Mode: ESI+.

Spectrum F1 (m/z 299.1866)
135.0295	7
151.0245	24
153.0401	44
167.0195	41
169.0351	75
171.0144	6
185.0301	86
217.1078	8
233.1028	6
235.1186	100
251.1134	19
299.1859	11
Unassigned. RT = 944 s

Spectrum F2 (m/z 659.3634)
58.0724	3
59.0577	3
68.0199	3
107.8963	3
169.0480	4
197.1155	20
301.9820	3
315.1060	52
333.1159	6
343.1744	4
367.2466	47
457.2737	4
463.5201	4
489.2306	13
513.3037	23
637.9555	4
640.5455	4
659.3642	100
Likely formula C31H56O13 ([M+Na]+, ion C31H56NaO13+). Class: Fatty Acyls. RT = 946 s.
Assigned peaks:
659.3642 = precursor
367.2466 = C19H36NaO5+
343.1744 = C15H28NaO7+
315.1060 = C12H20NaO8+
197.1155 = C9H18NaO3+
169.0480 = C6H10NaO4+

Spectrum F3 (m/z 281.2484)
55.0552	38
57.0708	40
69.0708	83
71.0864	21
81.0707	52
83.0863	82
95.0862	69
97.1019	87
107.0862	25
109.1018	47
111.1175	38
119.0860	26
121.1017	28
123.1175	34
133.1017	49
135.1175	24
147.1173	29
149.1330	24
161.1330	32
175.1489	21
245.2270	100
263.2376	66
Ion formula C18H33O2+; adduct and structure open. Class: Fatty Acyls. RT = 947 s.
Assigned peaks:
263.2376 = C18H31O+ (H2O lost)
245.2270 = C18H29+ (2 H2O lost)
149.1330 = C11H17+
147.1173 = C11H15+
135.1175 = C10H15+
133.1017 = C10H13+
123.1175 = C9H15+
121.1017 = C9H13+
119.0860 = C9H11+
111.1175 = C8H15+
109.1018 = C8H13+
107.0862 = C8H11+
97.1019 = C7H13+
95.0862 = C7H11+
83.0863 = C6H11+
81.0707 = C6H9+
71.0864 = C5H11+
69.0708 = C5H9+
57.0708 = C4H9+
55.0552 = C4H7+

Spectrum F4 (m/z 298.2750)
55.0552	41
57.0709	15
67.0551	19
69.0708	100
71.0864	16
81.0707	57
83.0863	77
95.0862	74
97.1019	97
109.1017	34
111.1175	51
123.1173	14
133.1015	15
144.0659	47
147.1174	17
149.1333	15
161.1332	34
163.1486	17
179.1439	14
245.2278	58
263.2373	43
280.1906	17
Ion formula C18H36NO2+; adduct and structure open. RT = 948 s.
Assigned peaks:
263.2373 = C18H31O+ (H2O + NH3 lost)
245.2278 = C18H29+ (2 H2O + NH3 lost)
163.1486 = C12H19+
161.1332 = C12H17+
149.1333 = C11H17+
147.1174 = C11H15+
133.1015 = C10H13+
123.1173 = C9H15+
111.1175 = C8H15+
109.1017 = C8H13+
97.1019 = C7H13+
95.0862 = C7H11+
83.0863 = C6H11+
81.0707 = C6H9+
71.0864 = C5H11+
69.0708 = C5H9+
67.0551 = C5H7+
57.0709 = C4H9+
55.0552 = C4H7+

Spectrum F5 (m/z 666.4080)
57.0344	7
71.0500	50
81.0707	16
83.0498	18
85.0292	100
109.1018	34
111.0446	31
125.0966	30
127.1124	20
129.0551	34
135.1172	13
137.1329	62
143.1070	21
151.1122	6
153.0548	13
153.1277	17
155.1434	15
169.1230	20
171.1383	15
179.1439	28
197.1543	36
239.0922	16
Likely formula C32H56O13 ([M+NH4]+, ion C32H60NO13+). RT = 948 s.
Assigned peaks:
239.0922 = C12H15O5+
197.1543 = C12H21O2+
179.1439 = C12H19O+
171.1383 = C10H19O2+
169.1230 = C10H17O2+
155.1434 = C10H19O+
153.1277 = C10H17O+
153.0548 = C8H9O3+
151.1122 = C10H15O+
143.1070 = C8H15O2+
137.1329 = C10H17+
135.1172 = C10H15+
129.0551 = C6H9O3+
127.1124 = C8H15O+
125.0966 = C8H13O+
111.0446 = C6H7O2+
109.1018 = C8H13+
85.0292 = C4H5O2+
83.0498 = C5H7O+
81.0707 = C6H9+
71.0500 = C4H7O+
57.0344 = C3H5O+
Candidates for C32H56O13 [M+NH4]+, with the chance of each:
CCCCCCC=CCC(CC(=O)O)OC(=O)CC(CCCCC)OC1OC(C)C(O)C(O)C1OC1OC(C)C(O)C(O)C1O 0.15
other 0.85

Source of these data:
Organism or sample type: Pseudomonas putida
Instrument: Q Exactive
Preparation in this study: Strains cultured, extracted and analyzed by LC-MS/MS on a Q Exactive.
Strain: NA-1
Study: Tiny Earth JGI strains Batch 1
